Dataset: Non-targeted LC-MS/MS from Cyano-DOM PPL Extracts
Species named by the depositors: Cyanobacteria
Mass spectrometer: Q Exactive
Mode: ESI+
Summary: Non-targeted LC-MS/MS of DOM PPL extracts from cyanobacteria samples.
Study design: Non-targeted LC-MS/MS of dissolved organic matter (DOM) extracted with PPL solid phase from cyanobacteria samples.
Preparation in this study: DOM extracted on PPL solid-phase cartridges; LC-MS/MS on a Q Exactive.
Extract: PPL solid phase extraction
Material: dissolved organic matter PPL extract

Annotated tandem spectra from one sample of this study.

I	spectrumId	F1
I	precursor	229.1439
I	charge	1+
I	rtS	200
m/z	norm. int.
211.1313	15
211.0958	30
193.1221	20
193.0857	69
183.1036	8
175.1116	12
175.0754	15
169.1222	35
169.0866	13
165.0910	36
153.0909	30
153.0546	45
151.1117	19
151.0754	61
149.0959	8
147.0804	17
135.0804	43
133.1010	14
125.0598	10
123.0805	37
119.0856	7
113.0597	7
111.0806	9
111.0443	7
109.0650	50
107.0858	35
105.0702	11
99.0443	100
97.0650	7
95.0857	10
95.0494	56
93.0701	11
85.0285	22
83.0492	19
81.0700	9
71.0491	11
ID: Ion C12H21O4+, likely [M+H]+ of C12H20O4; structure open.
Fragment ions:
- 193.1221 C12H17O2+ (2 H2O lost)
- 175.1116 C12H15O+ (3 H2O lost)
- 169.1222 C10H17O2+ (C2H4O2 lost)
- 169.0866 C9H13O3+ (C3H8O lost)
- 165.0910 C10H13O2+ (C2H8O2 lost)
- 153.0909 C9H13O2+ (C3H8O2 lost)
- 151.1117 C10H15O+ (C2H6O3 lost)
- 151.0754 C9H11O2+ (C3H10O2 lost)
- 149.0959 C10H13O+ (C2H8O3 lost)
- 147.0804 C10H11O+ (C2H10O3 lost)
- 135.0804 C9H11O+ (C3H10O3 lost)
- 133.1010 C10H13+ (C2H8O4 lost)
- 125.0598 C7H9O2+
- 123.0805 C8H11O+
- 119.0856 C9H11+
- 113.0597 C6H9O2+
- 111.0806 C7H11O+
- 111.0443 C6H7O2+
- 109.0650 C7H9O+
- 107.0858 C8H11+
- 105.0702 C8H9+
- 99.0443 C5H7O2+
- 97.0650 C6H9O+
- 95.0857 C7H11+
- 95.0494 C6H7O+
- 93.0701 C7H9+
- 85.0285 C4H5O2+
- 83.0492 C5H7O+
- 81.0700 C6H9+
- 71.0491 C4H7O+

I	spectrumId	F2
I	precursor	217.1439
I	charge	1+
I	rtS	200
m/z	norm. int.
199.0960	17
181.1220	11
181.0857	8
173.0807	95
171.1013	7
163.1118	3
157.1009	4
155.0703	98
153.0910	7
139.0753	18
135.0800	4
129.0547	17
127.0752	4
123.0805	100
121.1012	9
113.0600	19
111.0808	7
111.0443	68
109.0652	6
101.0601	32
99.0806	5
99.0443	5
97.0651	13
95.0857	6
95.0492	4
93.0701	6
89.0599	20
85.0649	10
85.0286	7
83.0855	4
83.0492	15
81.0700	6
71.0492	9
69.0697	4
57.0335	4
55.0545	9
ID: Ion C11H21O4+, likely [M+H]+ of C11H20O4; structure open.
Fragment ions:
- 181.1220 C11H17O2+ (2 H2O lost)
- 173.0807 C8H13O4+ (C3H8 lost)
- 171.1013 C9H15O3+ (C2H6O lost)
- 155.0703 C8H11O3+ (C3H10O lost)
- 153.0910 C9H13O2+ (C2H8O2 lost)
- 139.0753 C8H11O2+ (C3H10O2 lost)
- 129.0547 C6H9O3+ (C5H12O lost)
- 127.0752 C7H11O2+ (C4H10O2 lost)
- 123.0805 C8H11O+ (C3H10O3 lost)
- 121.1012 C9H13+ (C2H8O4 lost)
- 113.0600 C6H9O2+
- 111.0808 C7H11O+
- 111.0443 C6H7O2+
- 109.0652 C7H9O+
- 101.0601 C5H9O2+
- 99.0806 C6H11O+
- 99.0443 C5H7O2+
- 97.0651 C6H9O+
- 95.0857 C7H11+
- 93.0701 C7H9+
- 89.0599 C4H9O2+
- 85.0649 C5H9O+
- 85.0286 C4H5O2+
- 83.0855 C6H11+
- 83.0492 C5H7O+
- 81.0700 C6H9+
- 71.0492 C4H7O+
- 57.0335 C3H5O+
- 55.0545 C4H7+

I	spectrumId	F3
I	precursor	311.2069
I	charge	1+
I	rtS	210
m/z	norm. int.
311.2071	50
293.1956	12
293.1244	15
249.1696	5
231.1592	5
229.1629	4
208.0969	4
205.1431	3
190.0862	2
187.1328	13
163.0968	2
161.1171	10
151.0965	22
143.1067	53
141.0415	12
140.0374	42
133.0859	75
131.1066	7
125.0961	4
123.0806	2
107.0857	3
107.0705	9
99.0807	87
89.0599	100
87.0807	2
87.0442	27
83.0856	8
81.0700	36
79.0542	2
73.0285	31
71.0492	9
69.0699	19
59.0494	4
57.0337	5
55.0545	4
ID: Ion C14H31O7+, likely [M+H]+ of C14H30O7; structure open.
Fragment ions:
- 311.2071 precursor
- 293.1956 C14H29O6+ (H2O lost)
- 249.1696 C12H25O5+ (C2H6O2 lost)
- 231.1592 C12H23O4+ (C2H8O3 lost)
- 161.1171 C8H17O3+
- 151.0965 C6H15O4+
- 143.1067 C8H15O2+
- 133.0859 C6H13O3+
- 131.1066 C7H15O2+
- 125.0961 C8H13O+
- 107.0705 C4H11O3+
- 99.0807 C6H11O+
- 89.0599 C4H9O2+
- 87.0442 C4H7O2+
- 83.0856 C6H11+
- 81.0700 C6H9+
- 73.0285 C3H5O2+
- 71.0492 C4H7O+
- 69.0699 C5H9+
- 57.0337 C3H5O+
Chance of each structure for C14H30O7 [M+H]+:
- CCC(CO)(COCCO)COCCOCCOCCO (in silico) (13%)
- CCC(CO)(CO)COCCOCCOCCOCCO (4%)
- something else (83%)

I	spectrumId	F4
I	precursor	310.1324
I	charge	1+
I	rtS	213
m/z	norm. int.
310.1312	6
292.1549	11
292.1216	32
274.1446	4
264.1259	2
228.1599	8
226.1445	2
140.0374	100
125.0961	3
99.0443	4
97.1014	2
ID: Ion C12H24NO6S+, likely [M+H]+ of C12H23NO6S; structure open. Likely class: Fatty Acyls.
Fragment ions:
- 310.1312 precursor
- 292.1216 C12H22NO5S+ (H2O lost)
- 228.1599 C12H22NO3+ (H2O3S lost)
- 140.0374 C3H10NO3S+
Chance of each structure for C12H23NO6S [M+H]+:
- CN(CCS(=O)(=O)O)C(=O)CCCCCCCC(=O)O (in silico) (24%)
- something else (76%)

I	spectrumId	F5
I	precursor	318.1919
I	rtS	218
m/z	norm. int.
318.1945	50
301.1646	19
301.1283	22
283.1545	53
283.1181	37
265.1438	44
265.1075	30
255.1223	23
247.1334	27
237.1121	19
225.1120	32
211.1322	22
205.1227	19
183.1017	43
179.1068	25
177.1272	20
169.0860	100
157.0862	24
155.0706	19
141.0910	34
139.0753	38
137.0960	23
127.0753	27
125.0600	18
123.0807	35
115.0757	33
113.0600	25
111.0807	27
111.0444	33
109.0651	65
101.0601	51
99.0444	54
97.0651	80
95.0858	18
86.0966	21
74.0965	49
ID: Not annotated.

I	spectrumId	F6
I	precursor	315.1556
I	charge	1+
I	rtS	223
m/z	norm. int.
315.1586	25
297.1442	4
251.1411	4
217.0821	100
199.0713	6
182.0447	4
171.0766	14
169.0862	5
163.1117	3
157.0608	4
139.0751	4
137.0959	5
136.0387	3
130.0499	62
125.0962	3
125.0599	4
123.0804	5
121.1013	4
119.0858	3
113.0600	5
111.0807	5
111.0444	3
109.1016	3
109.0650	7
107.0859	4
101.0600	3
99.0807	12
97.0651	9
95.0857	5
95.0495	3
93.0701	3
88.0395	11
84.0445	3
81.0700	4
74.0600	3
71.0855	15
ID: Ion formula C14H23N2O6+; adduct and structure open. Likely class: Carboxylic acids and derivatives.
Fragment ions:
- 315.1586 precursor
- 217.0821 C8H13N2O5+ (C6H10O lost)
- 199.0713 C8H11N2O4+
- 182.0447 C8H8NO4+
- 171.0766 C7H11N2O3+
- 169.0862 C9H13O3+
- 157.0608 C6H9N2O3+
- 139.0751 C8H11O2+
- 137.0959 C9H13O+
- 130.0499 C5H8NO3+
- 125.0599 C7H9O2+
- 123.0804 C8H11O+
- 113.0600 C6H9O2+
- 111.0807 C7H11O+
- 109.0650 C7H9O+
- 99.0807 C6H11O+
- 97.0651 C6H9O+
- 95.0857 C7H11+
- 88.0395 C3H6NO2+
- 81.0700 C6H9+
- 71.0855 C5H11+

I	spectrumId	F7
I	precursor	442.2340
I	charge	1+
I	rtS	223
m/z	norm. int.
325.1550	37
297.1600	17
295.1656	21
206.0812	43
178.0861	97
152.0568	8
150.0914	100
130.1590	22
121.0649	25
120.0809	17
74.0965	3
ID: Ion C24H32N3O5+, likely [M+H]+ of C24H31N3O5; structure open. Likely class: Carboxylic acids and derivatives.
Fragment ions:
- 325.1550 C19H21N2O3+
- 297.1600 C18H21N2O2+
- 295.1656 C15H23N2O4+
- 206.0812 C11H12NO3+
- 178.0861 C10H12NO2+
- 150.0914 C9H12NO+
- 130.1590 C8H20N+
- 121.0649 C8H9O+
- 120.0809 C8H10N+

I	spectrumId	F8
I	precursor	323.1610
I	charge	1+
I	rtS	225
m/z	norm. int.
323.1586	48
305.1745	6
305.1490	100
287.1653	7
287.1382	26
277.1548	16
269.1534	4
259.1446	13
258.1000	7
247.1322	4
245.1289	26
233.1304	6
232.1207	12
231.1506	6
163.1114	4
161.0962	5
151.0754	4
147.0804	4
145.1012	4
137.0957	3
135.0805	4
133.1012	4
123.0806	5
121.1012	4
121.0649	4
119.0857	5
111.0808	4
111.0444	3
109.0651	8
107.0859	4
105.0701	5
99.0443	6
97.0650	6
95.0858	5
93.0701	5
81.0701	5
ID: Ion C16H23N2O5+, likely [M+H]+ of C16H22N2O5; structure open.
Fragment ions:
- 323.1586 precursor
- 305.1490 C16H21N2O4+ (H2O lost)
- 287.1382 C16H19N2O3+ (2 H2O lost)
- 277.1548 C15H21N2O3+ (CH2O2 lost)
- 259.1446 C15H19N2O2+ (CH2O2 + H2O lost)
- 245.1289 C14H17N2O2+ (C2H6O3 lost)
- 232.1207 C13H16N2O2+•
- 161.0962 C11H13O+
- 135.0805 C9H11O+
- 133.1012 C10H13+
- 123.0806 C8H11O+
- 119.0857 C9H11+
- 109.0651 C7H9O+
- 107.0859 C8H11+
- 105.0701 C8H9+
- 99.0443 C5H7O2+
- 97.0650 C6H9O+
- 95.0858 C7H11+
- 93.0701 C7H9+
- 81.0701 C6H9+
